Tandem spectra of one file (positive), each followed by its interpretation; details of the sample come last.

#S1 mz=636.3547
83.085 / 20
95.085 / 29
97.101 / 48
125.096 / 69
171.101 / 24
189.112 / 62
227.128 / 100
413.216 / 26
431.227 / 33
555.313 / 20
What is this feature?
Likely formula C30H50O13 ([M+NH4]+, ion C30H54NO13+). Confidence 0.98. Elutes at 4.8 min.
Assigned peaks: m/z 83.085 C6H11+ | m/z 95.085 C7H11+ | m/z 97.101 C7H13+ | m/z 171.101 C9H15O3+ | m/z 189.112 C9H17O4+ | m/z 227.128 C12H19O4+ | m/z 413.216 C21H33O8+ | m/z 431.227 C21H35O9+

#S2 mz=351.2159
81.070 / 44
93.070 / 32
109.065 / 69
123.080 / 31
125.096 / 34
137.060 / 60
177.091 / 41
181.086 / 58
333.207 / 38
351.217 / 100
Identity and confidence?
The ion is C20H31O5+. Confidence 1.00. Elutes at 4.8 min.
Assigned peaks: m/z 81.070 C6H9+ | m/z 93.070 C7H9+ | m/z 109.065 C7H9O+ | m/z 123.080 C8H11O+ | m/z 137.060 C8H9O2+ | m/z 177.091 C11H13O2+ | m/z 181.086 C10H13O3+ | m/z 333.207 C20H29O4+ (H2O lost) | m/z 351.217 C20H31O5+ precursor

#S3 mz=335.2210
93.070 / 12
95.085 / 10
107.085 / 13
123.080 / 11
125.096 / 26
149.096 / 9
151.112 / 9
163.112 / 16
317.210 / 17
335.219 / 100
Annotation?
Unassigned. Elutes at 4.8 min.

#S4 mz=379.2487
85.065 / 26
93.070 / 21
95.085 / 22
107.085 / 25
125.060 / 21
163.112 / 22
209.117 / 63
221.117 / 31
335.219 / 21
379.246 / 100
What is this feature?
The ion is C22H35O5+. Confidence 0.99. Elutes at 4.9 min.
Assigned peaks: m/z 85.065 C5H9O+ | m/z 93.070 C7H9+ | m/z 95.085 C7H11+ | m/z 107.085 C8H11+ | m/z 125.060 C7H9O2+ | m/z 163.112 C11H15O+ | m/z 209.117 C12H17O3+ | m/z 221.117 C13H17O3+ | m/z 379.246 C22H35O5+ precursor

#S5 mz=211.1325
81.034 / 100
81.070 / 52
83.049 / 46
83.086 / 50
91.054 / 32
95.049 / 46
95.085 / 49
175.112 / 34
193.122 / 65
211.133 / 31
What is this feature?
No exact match. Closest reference: Brassylic acid, O=C(O)CCCCCCCCCCCC(=O)O ([M+H-H2O]+ 227.1642), shifted by -16.0313 (-CH4). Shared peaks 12, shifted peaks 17. That gives C12H19O3+. Treat the relationship as a lead only. Elutes at 4.9 min.
Assigned peaks: m/z 81.034 C5H5O+ | m/z 81.070 C6H9+ | m/z 83.049 C5H7O+ | m/z 83.086 C6H11+ | m/z 91.054 C7H7+ | m/z 95.049 C6H7O+ | m/z 95.085 C7H11+ | m/z 175.112 C12H15O+ (2 H2O lost) | m/z 193.122 C12H17O2+ (H2O lost) | m/z 211.133 C12H19O3+ precursor

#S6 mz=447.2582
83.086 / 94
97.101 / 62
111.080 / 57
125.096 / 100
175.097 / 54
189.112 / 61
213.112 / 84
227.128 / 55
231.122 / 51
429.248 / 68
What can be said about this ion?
Likely formula C22H38O9 ([M+H]+, ion C22H39O9+). Confidence 1.00. Elutes at 4.9 min.
Assigned peaks: m/z 83.086 C6H11+ | m/z 97.101 C7H13+ | m/z 111.080 C7H11O+ | m/z 175.097 C8H15O4+ | m/z 189.112 C9H17O4+ | m/z 213.112 C11H17O4+ | m/z 227.128 C12H19O4+ | m/z 231.122 C11H19O5+ | m/z 429.248 C22H37O8+ (H2O lost)

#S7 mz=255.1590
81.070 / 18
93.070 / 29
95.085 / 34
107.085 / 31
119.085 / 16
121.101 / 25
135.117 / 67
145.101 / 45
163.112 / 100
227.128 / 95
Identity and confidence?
The ion is C14H23O4+. Confidence 1.00. Elutes at 4.9 min.
Assigned peaks: m/z 81.070 C6H9+ | m/z 93.070 C7H9+ | m/z 95.085 C7H11+ | m/z 107.085 C8H11+ | m/z 119.085 C9H11+ | m/z 121.101 C9H13+ | m/z 135.117 C10H15+ | m/z 145.101 C11H13+ | m/z 163.112 C11H15O+ (C3H8O3 lost) | m/z 227.128 C12H19O4+ (C2H4 lost)

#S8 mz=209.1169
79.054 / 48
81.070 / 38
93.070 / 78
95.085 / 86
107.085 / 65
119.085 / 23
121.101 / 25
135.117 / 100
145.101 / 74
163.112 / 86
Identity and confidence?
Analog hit: Dihydroactinidiolide | CC1(C)CCCC2(C)OC(=O)C=C12 | [M+H]+ | delta +27.9949 | +CO. 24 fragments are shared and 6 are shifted. Ion C12H17O3+, neutral C12H16O3. The scaffold is a hypothesis. Elutes at 5.0 min.
Assigned peaks: m/z 79.054 C6H7+ | m/z 81.070 C6H9+ | m/z 93.070 C7H9+ | m/z 95.085 C7H11+ | m/z 107.085 C8H11+ | m/z 119.085 C9H11+ (C3H6O3 lost) | m/z 121.101 C9H13+ (C3H4O3 lost) | m/z 135.117 C10H15+ (C2H2O3 lost) | m/z 145.101 C11H13+ (CH2O2 + H2O lost) | m/z 163.112 C11H15O+ (CH2O2 lost)

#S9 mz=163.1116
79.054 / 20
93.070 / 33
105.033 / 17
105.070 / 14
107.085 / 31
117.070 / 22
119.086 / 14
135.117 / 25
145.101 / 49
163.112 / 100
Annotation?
The ion is C11H15O+. Confidence 1.00. Elutes at 5.0 min.
Assigned peaks: m/z 79.054 C6H7+ (C5H8O lost) | m/z 93.070 C7H9+ (C4H6O lost) | m/z 105.033 C7H5O+ (C4H10 lost) | m/z 105.070 C8H9+ (C3H6O lost) | m/z 107.085 C8H11+ (C3H4O lost) | m/z 117.070 C9H9+ (C2H6O lost) | m/z 119.086 C9H11+ (C2H4O lost) | m/z 135.117 C10H15+ (CO lost) | m/z 145.101 C11H13+ (H2O lost) | m/z 163.112 C11H15O+ precursor

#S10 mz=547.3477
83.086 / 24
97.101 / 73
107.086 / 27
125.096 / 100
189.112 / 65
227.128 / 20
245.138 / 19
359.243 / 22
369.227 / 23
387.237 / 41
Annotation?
Likely formula C28H50O10 ([M+H]+, ion C28H51O10+). Confidence 0.84. Elutes at 5.0 min.
Assigned peaks: m/z 83.086 C6H11+ | m/z 97.101 C7H13+ | m/z 107.086 C8H11+ | m/z 189.112 C9H17O4+ | m/z 227.128 C12H19O4+ | m/z 245.138 C12H21O5+ | m/z 359.243 C19H35O6+ | m/z 369.227 C20H33O6+ | m/z 387.237 C20H35O7+

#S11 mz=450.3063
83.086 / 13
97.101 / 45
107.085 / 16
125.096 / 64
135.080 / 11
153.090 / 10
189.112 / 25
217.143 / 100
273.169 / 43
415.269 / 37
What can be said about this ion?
The ion is C22H44NO8+. Confidence 0.98. Elutes at 5.0 min.
Assigned peaks: m/z 83.086 C6H11+ | m/z 97.101 C7H13+ | m/z 107.085 C8H11+ | m/z 153.090 C9H13O2+ | m/z 189.112 C9H17O4+ | m/z 217.143 C11H21O4+ | m/z 273.169 C14H25O5+ | m/z 415.269 C22H39O7+ (H2O + NH3 lost)

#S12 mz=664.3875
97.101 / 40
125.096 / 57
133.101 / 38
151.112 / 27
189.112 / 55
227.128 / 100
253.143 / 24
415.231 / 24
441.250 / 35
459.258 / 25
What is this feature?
Likely formula C32H54O13 ([M+NH4]+, ion C32H58NO13+). Confidence 0.99. Elutes at 5.0 min.
Assigned peaks: m/z 97.101 C7H13+ | m/z 133.101 C10H13+ | m/z 151.112 C10H15O+ | m/z 189.112 C9H17O4+ | m/z 227.128 C12H19O4+ | m/z 253.143 C14H21O4+ | m/z 415.231 C21H35O8+ | m/z 441.250 C23H37O8+ | m/z 459.258 C23H39O9+

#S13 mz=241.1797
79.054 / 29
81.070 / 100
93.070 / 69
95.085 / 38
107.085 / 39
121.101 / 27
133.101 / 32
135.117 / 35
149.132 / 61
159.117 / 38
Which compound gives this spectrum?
The ion is C14H25O3+. Confidence 0.98. Elutes at 5.1 min.
Assigned peaks: m/z 79.054 C6H7+ | m/z 81.070 C6H9+ | m/z 93.070 C7H9+ | m/z 95.085 C7H11+ | m/z 107.085 C8H11+ | m/z 121.101 C9H13+ | m/z 135.117 C10H15+ | m/z 149.132 C11H17+ (C3H8O3 lost) | m/z 159.117 C12H15+ (C2H10O3 lost)

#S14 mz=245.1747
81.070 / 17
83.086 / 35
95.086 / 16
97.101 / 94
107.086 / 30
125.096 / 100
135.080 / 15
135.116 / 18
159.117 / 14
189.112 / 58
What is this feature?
Likely formula C13H24O4 ([M+H]+, ion C13H25O4+). Confidence 0.98. Elutes at 5.1 min.
Assigned peaks: m/z 81.070 C6H9+ | m/z 83.086 C6H11+ | m/z 95.086 C7H11+ | m/z 97.101 C7H13+ | m/z 107.086 C8H11+ | m/z 135.116 C10H15+ | m/z 159.117 C12H15+ (CH10O4 lost) | m/z 189.112 C9H17O4+ (C4H8 lost)

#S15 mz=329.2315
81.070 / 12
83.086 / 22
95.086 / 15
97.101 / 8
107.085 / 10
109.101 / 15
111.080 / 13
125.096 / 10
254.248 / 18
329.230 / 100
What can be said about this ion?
The ion is C18H33O5+. Confidence 0.98. Elutes at 5.1 min.
Assigned peaks: m/z 81.070 C6H9+ | m/z 83.086 C6H11+ | m/z 95.086 C7H11+ | m/z 97.101 C7H13+ | m/z 107.085 C8H11+ | m/z 109.101 C8H13+ | m/z 111.080 C7H11O+ | m/z 329.230 C18H33O5+ precursor

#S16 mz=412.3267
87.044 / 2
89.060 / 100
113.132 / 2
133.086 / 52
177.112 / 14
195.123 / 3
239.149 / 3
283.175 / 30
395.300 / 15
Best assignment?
Likely formula C20H42O7 ([M+NH4]+, ion C20H46NO7+). Class: Organooxygen compounds. Confidence 0.99. Elutes at 5.1 min.
Assigned peaks: m/z 89.060 C4H9O2+ | m/z 133.086 C6H13O3+ | m/z 177.112 C8H17O4+ | m/z 283.175 C12H27O7+ | m/z 395.300 C20H43O7+ (NH3 lost)
Chance of each structure for C20H42O7 [M+NH4]+: CCCCCCCCOCCOCCOCCOCCOCCOCCO (0.50) | not listed (0.50)

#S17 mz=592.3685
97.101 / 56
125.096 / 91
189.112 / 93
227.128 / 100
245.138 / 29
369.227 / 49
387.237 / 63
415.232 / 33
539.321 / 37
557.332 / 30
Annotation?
Likely formula C29H50O11 ([M+NH4]+, ion C29H54NO11+). Confidence 0.99. Elutes at 5.1 min.
Assigned peaks: m/z 97.101 C7H13+ | m/z 189.112 C9H17O4+ | m/z 227.128 C12H19O4+ | m/z 245.138 C12H21O5+ | m/z 369.227 C20H33O6+ | m/z 387.237 C20H35O7+ | m/z 415.232 C21H35O8+ | m/z 539.321 C29H47O9+ (2 H2O + NH3 lost) | m/z 557.332 C29H49O10+ (H2O + NH3 lost)

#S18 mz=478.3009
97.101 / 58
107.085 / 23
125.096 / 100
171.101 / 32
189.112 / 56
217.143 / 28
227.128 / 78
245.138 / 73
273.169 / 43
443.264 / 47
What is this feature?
Likely formula C23H40O9 ([M+NH4]+, ion C23H44NO9+). Class: Glycerolipids. Confidence 0.99. Elutes at 5.1 min.
Assigned peaks: m/z 97.101 C7H13+ | m/z 107.085 C8H11+ | m/z 171.101 C9H15O3+ | m/z 189.112 C9H17O4+ | m/z 217.143 C11H21O4+ | m/z 227.128 C12H19O4+ | m/z 245.138 C12H21O5+ | m/z 273.169 C14H25O5+ | m/z 443.264 C23H39O8+ (H2O + NH3 lost)
Chance of each structure for C23H40O9 [M+NH4]+: CCOC(=O)CCCCCCCC(=O)OCC(O)COC(=O)CCCCCCCC(=O)O (in silico) (0.08) | CCOC(=O)CCCCCCCC(=O)OCC(CO)OC(=O)CCCCCCCC(=O)O (in silico) (0.06) | CCOC(=O)CCCCCCCC(=O)OC(CO)COC(=O)CCCCCCCC(=O)O (in silico) (0.03) | not listed (0.83)

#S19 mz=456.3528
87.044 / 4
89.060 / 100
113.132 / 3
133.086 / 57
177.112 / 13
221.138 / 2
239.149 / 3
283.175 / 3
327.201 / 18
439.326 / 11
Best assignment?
Likely formula C22H46O8 ([M+NH4]+, ion C22H50NO8+). Class: Organooxygen compounds. Confidence 0.98. Elutes at 5.2 min.
Assigned peaks: m/z 87.044 C4H7O2+ | m/z 89.060 C4H9O2+ | m/z 133.086 C6H13O3+ | m/z 177.112 C8H17O4+ | m/z 327.201 C14H31O8+ | m/z 439.326 C22H47O8+ (NH3 lost)
Chance of each structure for C22H46O8 [M+NH4]+: CCCCCCCCOCCOCCOCCOCCOCCOCCOCCO (0.47) | CCCCC(CC)COCCOCCOCCOCCOCCOCCOCCO (0.09) | not listed (0.44)

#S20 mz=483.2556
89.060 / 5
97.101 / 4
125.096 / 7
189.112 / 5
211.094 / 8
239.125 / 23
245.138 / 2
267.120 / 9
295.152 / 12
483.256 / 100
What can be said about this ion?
Likely formula C23H40O9 ([M+Na]+, ion C23H40NaO9+). Class: Glycerolipids. Confidence 0.98. Elutes at 5.2 min.
Assigned peaks: m/z 89.060 C4H9O2+ | m/z 97.101 C7H13+ | m/z 189.112 C9H17O4+ | m/z 211.094 C9H16NaO4+ | m/z 239.125 C11H20NaO4+ | m/z 245.138 C12H21O5+ | m/z 267.120 C12H20NaO5+ | m/z 295.152 C14H24NaO5+ | m/z 483.256 C23H40NaO9+ precursor
Chance of each structure for C23H40O9 [M+Na]+: CCOC(=O)CCCCCCCC(=O)OCC(CO)OC(=O)CCCCCCCC(=O)O (in silico) (0.07) | CCOC(=O)CCCCCCCC(=O)OCC(O)COC(=O)CCCCCCCC(=O)O (in silico) (0.03) | not listed (0.90)

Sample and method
Source given for the study: Homo sapiens
Mass spectrometer: Q Exactive
Preparation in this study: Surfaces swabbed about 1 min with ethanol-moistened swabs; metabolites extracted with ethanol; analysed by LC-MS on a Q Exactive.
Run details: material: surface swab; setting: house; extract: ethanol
Title: Homechem LCMS data
Keywords: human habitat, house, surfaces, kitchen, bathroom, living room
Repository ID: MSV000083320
